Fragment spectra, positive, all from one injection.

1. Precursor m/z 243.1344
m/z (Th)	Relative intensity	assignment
84.0439	39	C4H6NO+
86.0954	58	C5H12N+
120.0803	18	C8H10N+
129.0643	11	C5H9N2O2+
130.0536	20
130.0654	19	C9H8N+
180.0976	11
197.1280	100	C10H17N2O2+ loss of CH2O2
198.1341	19
225.1244	46	C11H17N2O3+ loss of H2O
-> Likely formula C11H18N2O4 ([M+H]+, ion C11H19N2O4+). It comes off at 1.8 min.
Candidates for C11H18N2O4 [M+H]+, with the chance of each: CC(C)CC1NC(=O)C(CCC(=O)O)NC1=O: 0.07; Pyroglutamylleucine, CC(C)CC(NC(=O)C1CCC(=O)N1)C(=O)O: 0.05; other: 0.88

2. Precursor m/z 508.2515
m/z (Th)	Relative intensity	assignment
86.0963	9	C5H12N+
110.0710	53	C5H8N3+
111.0740	3
120.0813	3	C8H10N+
156.0747	3
227.1134	16
391.2086	9	C18H27N6O4+
419.2037	12	C19H27N6O5+ loss of C3H7NO2
420.2044	3
508.2514	100	precursor
-> Likely formula C22H33N7O7 ([M+H]+, ion C22H34N7O7+). Likely class: Polypeptides. It comes off at 1.9 min.
Candidates for C22H33N7O7 [M+H]+, with the chance of each: CCC(C)C(NC(=O)CNC(=O)C1CCC(=O)N1)C(=O)NC(Cc1cnc[nH]1)C(=O)NC(C)C(=O)O (in silico): 0.21; other: 0.79

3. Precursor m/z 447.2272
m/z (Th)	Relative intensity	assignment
86.0962	38	C5H12N+
104.0522	35	C4H10NS+
183.1498	20	C10H19N2O+
201.1039	22	C9H17N2OS+
211.1454	20
229.1013	33
316.1863	75	C14H26N3O5+
342.1859	50	C16H28N3O3S+
366.2020	21
447.2267	100	precursor
-> Likely formula C19H34N4O6S ([M+H]+, ion C19H35N4O6S+). It comes off at 2.1 min.
Candidates for C19H34N4O6S [M+H]+, with the chance of each: CSCCC(N)C(=O)N1CCCC1C(=O)NC(CC(C)C)C(=O)NC(CO)C(=O)O (in silico): 0.08; CCC(C)C(NC(=O)C1CCCN1C(=O)C(N)CCSC)C(=O)NC(CO)C(=O)O (in silico): 0.07; other: 0.85

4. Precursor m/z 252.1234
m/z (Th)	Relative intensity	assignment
86.0955	15	C5H12N+
119.0722	34	C8H9N+•
120.0806	10	C8H10N+
129.0715	10
129.1000	14
146.0961	76	C10H12N+
147.1026	18	C10H13N+•
192.1004	42	C11H14NO2+ loss of C2H4O2
206.1183	100	C12H16NO2+ loss of CH2O2
207.1222	18
-> Likely formula C13H17NO4 ([M+H]+, ion C13H18NO4+). Likely class: Carboxylic acids and derivatives. It comes off at 1.7 min.

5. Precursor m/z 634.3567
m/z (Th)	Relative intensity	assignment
129.1017	52	C6H13N2O+
136.0737	13
147.0764	24	C5H11N2O3+
244.1285	100
245.1373	15
256.1673	11
292.1654	12	C15H22N3O3+
344.1851	11
391.2354	24
634.3542	76	precursor
-> Likely formula C30H47N7O8 ([M+H]+, ion C30H48N7O8+). Likely class: Carboxylic acids and derivatives. It comes off at 1.6 min.
Candidates for C30H47N7O8 [M+H]+, with the chance of each: CC(C)C(NC(=O)C(CCCCN)NC(=O)C(N)Cc1ccc(O)cc1)C(=O)N1CCCC1C(=O)NC(CCC(N)=O)C(=O)O (in silico): 0.21; CC(C)C(NC(=O)C(Cc1ccc(O)cc1)NC(=O)C(N)CCCCN)C(=O)N1CCCC1C(=O)NC(CCC(N)=O)C(=O)O (in silico): 0.04; other: 0.75

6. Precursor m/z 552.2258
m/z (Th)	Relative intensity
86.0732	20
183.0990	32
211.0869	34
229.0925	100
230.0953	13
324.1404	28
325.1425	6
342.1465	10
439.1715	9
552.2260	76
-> Unknown. It comes off at 2.8 min.

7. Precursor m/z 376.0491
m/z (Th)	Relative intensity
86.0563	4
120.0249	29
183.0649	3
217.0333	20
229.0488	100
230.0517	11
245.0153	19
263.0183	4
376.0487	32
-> Not annotated. It comes off at 2.6 min.

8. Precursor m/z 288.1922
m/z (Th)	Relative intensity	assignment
86.0960	100	C5H12N+
87.0980	5
118.0857	8	C5H12NO2+
120.0802	5	C8H10N+
129.1022	16	C6H13N2O+
143.1171	6	C7H15N2O+
157.0978	5	C7H13N2O2+
171.1129	24	C8H15N2O2+
175.1079	24	C7H15N2O3+
288.1921	8	precursor
-> Likely formula C13H25N3O4 ([M+H]+, ion C13H26N3O4+). Likely class: Polypeptides. It comes off at 2.0 min.
Candidates for C13H25N3O4 [M+H]+, with the chance of each: Leu-Gly-Val, CC(C)CC(N)C(=O)NCC(=O)NC(C(=O)O)C(C)C: 0.28; Ile-Gly-Val, CCC(C)C(N)C(=O)NCC(=O)NC(C(=O)O)C(C)C: 0.17; other: 0.55

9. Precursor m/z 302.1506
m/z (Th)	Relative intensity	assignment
86.0960	6	C5H12N+
116.0730	4
146.0622	4
157.1336	16
159.0897	9
185.1302	4
188.0707	25	C11H10NO2+
205.0966	42	C11H13N2O2+ loss of C5H7NO
206.0948	5	C15H12N+ loss of CH8N2O3
302.1506	100	precursor
-> Likely formula C16H19N3O3 ([M+H]+, ion C16H20N3O3+). Likely class: Carboxylic acids and derivatives. It comes off at 1.7 min.
Candidates for C16H19N3O3 [M+H]+, with the chance of each: prolyltryptophan, O=C(O)C(Cc1c[nH]c2ccccc12)NC(=O)C1CCCN1: 0.41; other: 0.59

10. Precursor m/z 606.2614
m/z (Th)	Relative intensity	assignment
140.0680	40	C5H8N4O+•
203.1032	86	C8H15N2O4+
217.0816	53	C8H13N2O5+
231.0984	52	C9H15N2O5+
243.1353	24	C14H17N3O+•
245.0780	100
346.1247	61	C13H20N3O8+
376.1725	54
475.1689	83
606.2584	60	precursor
-> Likely formula C24H39N5O13 ([M+H]+, ion C24H40N5O13+). It comes off at 1.7 min.
Candidates for C24H39N5O13 [M+H]+, with the chance of each: CCC(C)C(NC(=O)C(CCC(=O)O)NC(=O)C(CC(=O)O)NC(=O)C(CCC(=O)O)NC(=O)C(N)C(C)O)C(=O)O (in silico): 0.06; CC(C)CC(NC(=O)C(CCC(=O)O)NC(=O)C(CC(=O)O)NC(=O)C(CCC(=O)O)NC(=O)C(N)C(C)O)C(=O)O (in silico): 0.04; other: 0.90

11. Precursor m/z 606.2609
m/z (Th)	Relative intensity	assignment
140.0689	21	C5H8N4O+•
203.1003	59
217.0822	24	C8H13N2O5+
231.0991	47	C12H13N3O2+•
243.1355	25
245.0766	100	C9H13N2O6+
346.1241	53	C13H20N3O8+
376.1735	47	C20H26NO6+
475.1659	66	C18H27N4O11+
606.2640	62	precursor
-> Likely formula C24H39N5O13 ([M+H]+, ion C24H40N5O13+). It comes off at 1.7 min.
Candidates for C24H39N5O13 [M+H]+, with the chance of each: CCC(C)C(NC(=O)C(CCC(=O)O)NC(=O)C(CC(=O)O)NC(=O)C(CCC(=O)O)NC(=O)C(N)C(C)O)C(=O)O (in silico): 0.06; CC(C)CC(NC(=O)C(CCC(=O)O)NC(=O)C(CC(=O)O)NC(=O)C(CCC(=O)O)NC(=O)C(N)C(C)O)C(=O)O (in silico): 0.04; other: 0.90

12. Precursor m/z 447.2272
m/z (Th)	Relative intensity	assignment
86.0958	41	C5H12N+
102.0548	28	C4H8NO2+
104.0520	37	C4H10NS+
147.0757	27	C5H11N2O3+
183.1501	29
201.1075	28
229.1016	32
316.1860	75	C14H26N3O5+
342.1855	55	C16H28N3O3S+
447.2281	100	precursor
-> Likely formula C19H34N4O6S ([M+H]+, ion C19H35N4O6S+). It comes off at 2.1 min.

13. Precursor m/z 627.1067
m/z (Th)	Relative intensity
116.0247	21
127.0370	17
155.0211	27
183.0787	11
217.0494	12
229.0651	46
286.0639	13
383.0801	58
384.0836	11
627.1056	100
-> Unassigned. It comes off at 2.7 min.

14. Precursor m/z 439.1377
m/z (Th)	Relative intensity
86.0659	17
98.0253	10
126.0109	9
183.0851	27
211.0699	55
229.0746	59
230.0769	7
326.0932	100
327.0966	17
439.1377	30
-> Unknown. It comes off at 2.5 min.

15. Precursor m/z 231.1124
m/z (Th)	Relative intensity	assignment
130.0648	11	C9H8N+ indolylmethyl (quinolinium)
143.0727	13	C10H9N+•
144.0799	8	C10H10N+ loss of C3H5NO2
156.0785	5
158.0965	100	C11H12N+ loss of C2H3NO2
159.0983	10
168.0785	15
188.0708	22	C11H10NO2+ loss of C2H5N
214.0858	42	C13H12NO2+ loss of NH3
231.1118	29	precursor
-> Neutral formula C13H14N2O2 ([M+H]+); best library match Tetrahydroharman-3-carboxylic acid, SMILES CC1NC(C(=O)O)Cc2c1[nH]c1ccccc21. Belongs to Alkaloids and derivatives / Harmala alkaloids. It comes off at 1.6 min.

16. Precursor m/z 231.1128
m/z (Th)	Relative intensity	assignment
130.0644	17	C9H8N+
143.0741	17
154.0656	12	C11H8N+ loss of C2H7NO2
156.0816	6
158.0959	100	C11H12N+ loss of C2H3NO2
159.0990	17
168.0816	13	C12H10N+ loss of CH5NO2
188.0700	31	C11H10NO2+ loss of C2H5N
214.0856	34	C13H12NO2+ loss of NH3
231.1118	32	precursor
-> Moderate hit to Tetrahydroharman-3-carboxylic acid, CC1NC(C(=O)O)Cc2c1[nH]c1ccccc21; C13H14N2O2 as [M+H]+. The formula is firmer than the structure. (Alkaloids and derivatives > Harmala alkaloids). It comes off at 1.6 min.

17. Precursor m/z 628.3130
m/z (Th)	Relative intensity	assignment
84.0804	8	C5H10N+
104.0532	15	C4H10NS+
129.1015	7	C6H13N2O+
130.0863	7	C6H12NO2+
147.1127	9	C6H15N2O2+
238.1176	3	C11H16N3O3+
244.1652	22	C11H22N3O3+
245.1674	3
314.1175	8
628.3126	100	precursor
-> Likely formula C27H45N7O8S ([M+H]+, ion C27H46N7O8S+). Likely class: Polypeptides. It comes off at 1.4 min.
Candidates for C27H45N7O8S [M+H]+, with the chance of each: CSCCC(NC(=O)C(C)NC(=O)C1CCC(=O)N1)C(=O)NC(C)C(=O)N1CCCC1C(=O)NC(CCCCN)C(=O)O (in silico): 0.20; other: 0.80

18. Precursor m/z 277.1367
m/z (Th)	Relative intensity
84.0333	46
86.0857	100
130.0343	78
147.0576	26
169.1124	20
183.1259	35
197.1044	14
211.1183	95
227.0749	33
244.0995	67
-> No annotation. It comes off at 2.4 min.

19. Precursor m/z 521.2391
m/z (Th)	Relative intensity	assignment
107.0486	6	C7H7O+
136.0759	18	C8H10NO+
154.0728	4
155.0815	9	C7H11N2O2+
233.1287	4
261.1236	100	C14H17N2O3+
262.1265	16
-> Ion formula C28H33N4O6+; adduct and structure open. Likely class: Carboxylic acids and derivatives. It comes off at 1.5 min.

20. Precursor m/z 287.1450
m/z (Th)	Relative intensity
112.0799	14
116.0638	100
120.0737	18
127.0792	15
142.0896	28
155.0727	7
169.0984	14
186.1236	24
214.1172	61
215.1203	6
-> Not annotated. It comes off at 2.3 min.

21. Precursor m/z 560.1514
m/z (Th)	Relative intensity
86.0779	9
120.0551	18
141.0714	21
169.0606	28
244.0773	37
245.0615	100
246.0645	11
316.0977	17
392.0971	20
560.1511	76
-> No confident match or formula. It comes off at 2.4 min.

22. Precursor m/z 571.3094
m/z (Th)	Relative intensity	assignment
213.0875	4
215.1392	13	C10H19N2O3+
230.1139	100	C9H16N3O4+
231.1170	10
243.1347	13
329.1823	8
342.2028	6
571.3087	3	precursor
-> Likely formula C25H42N6O9 ([M+H]+, ion C25H43N6O9+). Likely class: Polypeptides. It comes off at 2.2 min.
Candidates for C25H42N6O9 [M+H]+, with the chance of each: CCC(C)C(NC(=O)C(N)CCC(=O)O)C(=O)NC(C(=O)N1CCCC1C(=O)NC(CC(N)=O)C(=O)O)C(C)C: 0.49; other: 0.51

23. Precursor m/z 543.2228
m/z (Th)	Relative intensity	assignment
86.0974	5	C5H12N+
244.1300	35
280.0986	9
283.1057	100
284.1080	15
299.0709	14	C20H11O3+
317.0832	14	C12H14N4NaO5+
335.0956	9
345.0762	17	C21H13O5+
363.0894	12
-> Ion formula C28H32N4NaO6+; adduct and structure open. Likely class: Carboxylic acids and derivatives. It comes off at 1.6 min.

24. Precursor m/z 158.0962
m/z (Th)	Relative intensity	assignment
86.0935	4
91.0572	2
115.0562	5
117.0644	3
131.0617	2
136.0520	2
141.0676	3
143.0736	39	C10H9N+•
156.0675	3
158.0969	100	precursor
-> Ion formula C11H12N+; adduct and structure open. Possibly formed in the source. It comes off at 1.7 min.

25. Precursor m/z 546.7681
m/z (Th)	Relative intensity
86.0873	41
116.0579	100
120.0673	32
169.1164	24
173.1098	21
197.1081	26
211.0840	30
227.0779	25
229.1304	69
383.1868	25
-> No confident match or formula. It comes off at 2.9 min.

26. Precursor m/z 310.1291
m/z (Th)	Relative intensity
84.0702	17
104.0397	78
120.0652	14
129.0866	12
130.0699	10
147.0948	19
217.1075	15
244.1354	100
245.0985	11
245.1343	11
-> No annotation. It comes off at 2.4 min.

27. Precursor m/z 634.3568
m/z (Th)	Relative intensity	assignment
129.1014	32	C6H13N2O+
136.0755	17	C8H10NO+
244.1301	100
245.1298	16
256.1661	12
280.0996	16
343.1971	12	C15H27N4O5+
344.1843	17
391.2343	31
634.3560	93	precursor
-> Likely formula C30H47N7O8 ([M+H]+, ion C30H48N7O8+). Likely class: Carboxylic acids and derivatives. It comes off at 1.6 min.
Candidates for C30H47N7O8 [M+H]+, with the chance of each: CC(C)C(NC(=O)C(CCCCN)NC(=O)C(N)Cc1ccc(O)cc1)C(=O)N1CCCC1C(=O)NC(CCC(N)=O)C(=O)O (in silico): 0.21; CC(C)C(NC(=O)C(Cc1ccc(O)cc1)NC(=O)C(N)CCCCN)C(=O)N1CCCC1C(=O)NC(CCC(N)=O)C(=O)O (in silico): 0.04; other: 0.75

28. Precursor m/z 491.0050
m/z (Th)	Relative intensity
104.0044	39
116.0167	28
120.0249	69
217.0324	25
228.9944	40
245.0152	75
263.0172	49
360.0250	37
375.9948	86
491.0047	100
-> Not annotated. It comes off at 2.6 min.

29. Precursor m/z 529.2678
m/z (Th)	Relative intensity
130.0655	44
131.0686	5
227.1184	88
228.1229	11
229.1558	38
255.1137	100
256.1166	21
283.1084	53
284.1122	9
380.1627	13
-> No annotation. It comes off at 3.0 min.

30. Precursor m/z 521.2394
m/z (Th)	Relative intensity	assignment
107.0489	5	C7H7O+
136.0758	18	C8H10NO+
154.0736	4
155.0818	8	C7H11N2O2+
233.1299	4
261.1235	100	C14H17N2O3+
262.1268	15
-> Ion formula C28H33N4O6+; adduct and structure open. Likely class: Carboxylic acids and derivatives. It comes off at 1.4 min.

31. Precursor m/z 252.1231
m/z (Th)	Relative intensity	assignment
86.0945	11
118.0651	15	C8H8N+
119.0759	10
120.0804	25	C8H10N+
129.1000	11
130.0637	18	C9H8N+
146.0966	88	C10H12N+
192.0999	40	C11H14NO2+ loss of C2H4O2
206.1178	100	C12H16NO2+ loss of CH2O2
252.1211	22	precursor
-> Likely formula C13H17NO4 ([M+H]+, ion C13H18NO4+). Likely class: Carboxylic acids and derivatives. It comes off at 1.7 min.

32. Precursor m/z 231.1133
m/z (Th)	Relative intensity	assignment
130.0657	10	C9H8N+ indolylmethyl (quinolinium)
143.0728	17	C10H9N+•
156.0814	8	C11H10N+ loss of C2H5NO2
157.0880	8
158.0961	100	C11H12N+ loss of C2H3NO2
159.1003	10
168.0812	15	C12H10N+ loss of CH5NO2
188.0714	21	C11H10NO2+ loss of C2H5N
214.0854	37	C13H12NO2+ loss of NH3
231.1132	29	precursor
-> Putatively Tetrahydroharman-3-carboxylic acid (C13H14N2O2, [M+H]+): CC1NC(C(=O)O)Cc2c1[nH]c1ccccc21. (Alkaloids and derivatives / Harmala alkaloids). It comes off at 1.6 min.

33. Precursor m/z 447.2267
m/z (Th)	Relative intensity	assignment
84.0434	31	C4H6NO+
86.0963	60	C5H12N+
104.0521	35	C4H10NS+
130.0491	35	C5H8NO3+
147.0749	61	C5H11N2O3+
183.1499	44	C10H19N2O+
229.1033	48	C15H17S+
316.1855	67
342.1855	44	C16H28N3O3S+
447.2271	100
-> Likely formula C19H34N4O6S ([M+H]+, ion C19H35N4O6S+). It comes off at 2.1 min.

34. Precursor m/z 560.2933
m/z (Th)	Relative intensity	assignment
86.0965	8	C5H12N+
140.0702	5	C7H10NO2+
203.1029	21	C8H15N2O4+
217.1186	100	C9H17N2O4+
218.1216	11
231.0978	27	C9H15N2O5+
232.1013	3
330.2027	8	C15H28N3O5+
344.1817	10	C15H26N3O6+
560.2905	3	precursor
-> Likely formula C24H41N5O10 ([M+H]+, ion C24H42N5O10+). Likely class: Polypeptides. It comes off at 2.3 min.
Candidates for C24H41N5O10 [M+H]+, with the chance of each: CCC(C)C(NC(=O)C(CCC(=O)O)NC(=O)C(N)C(C)O)C(=O)N1CCCC1C(=O)NC(C(=O)O)C(C)O (in silico): 0.12; CC(C)CC(NC(=O)C(CCC(=O)O)NC(=O)C(N)C(C)O)C(=O)N1CCCC1C(=O)NC(C(=O)O)C(C)O (in silico): 0.07; other: 0.81

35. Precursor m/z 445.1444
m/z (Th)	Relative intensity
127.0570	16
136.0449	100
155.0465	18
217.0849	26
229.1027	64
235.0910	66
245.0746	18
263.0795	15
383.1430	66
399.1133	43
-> Not annotated. It comes off at 2.8 min.

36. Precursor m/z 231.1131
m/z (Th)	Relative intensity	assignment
130.0649	12	C9H8N+ indolylmethyl (quinolinium)
143.0726	21	C10H9N+•
146.0601	6	C9H8NO+ loss of C4H7NO
154.0651	7	C11H8N+ loss of C2H7NO2
158.0964	100	C11H12N+ loss of C2H3NO2
159.0988	10
168.0810	17	C12H10N+ loss of CH5NO2
188.0706	23	C11H10NO2+ loss of C2H5N
214.0870	35	C13H12NO2+ loss of NH3
231.1133	33	precursor
-> Level 2: Tetrahydroharman-3-carboxylic acid | C13H14N2O2 | [M+H]+ | CC1NC(C(=O)O)Cc2c1[nH]c1ccccc21. (Alkaloids and derivatives > Harmala alkaloids). It comes off at 1.6 min.

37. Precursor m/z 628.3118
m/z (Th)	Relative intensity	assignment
84.0805	5	C5H10N+
104.0524	14	C4H10NS+
129.1027	6	C6H13N2O+
130.0866	5	C6H12NO2+
147.1118	6	C6H15N2O2+
226.1558	4
244.1654	29	C11H22N3O3+
245.1694	2
314.1174	10
628.3101	100	precursor
-> Likely formula C27H45N7O8S ([M+H]+, ion C27H46N7O8S+). Likely class: Polypeptides. It comes off at 1.4 min.
Candidates for C27H45N7O8S [M+H]+, with the chance of each: CSCCC(NC(=O)C(C)NC(=O)C1CCC(=O)N1)C(=O)NC(C)C(=O)N1CCCC1C(=O)NC(CCCCN)C(=O)O (in silico): 0.20; other: 0.80

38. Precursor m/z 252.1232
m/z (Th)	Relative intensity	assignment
105.0713	14
110.0727	12
119.0745	26
120.0810	21	C8H10N+
128.0631	15
144.0798	18	C10H10N+
146.0962	76	C10H12N+
192.1019	43	C11H14NO2+ loss of C2H4O2
206.1173	100	C12H16NO2+ loss of CH2O2
252.1212	12	precursor
-> Likely formula C13H17NO4 ([M+H]+, ion C13H18NO4+). Likely class: Carboxylic acids and derivatives. It comes off at 1.7 min.

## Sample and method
Source given for the study: Homo sapiens
Acquired on: maXis
Run details: setting: anaerobic; medium: tryptic soy broth; extract: SPE, 100% methanol elution; strain: Bifidobacterium breve EX336960VC19; material: culture supernatant; method: C18 reverse phase, positive ESI, maXis Impact HD
Data set: HMP cultures full set
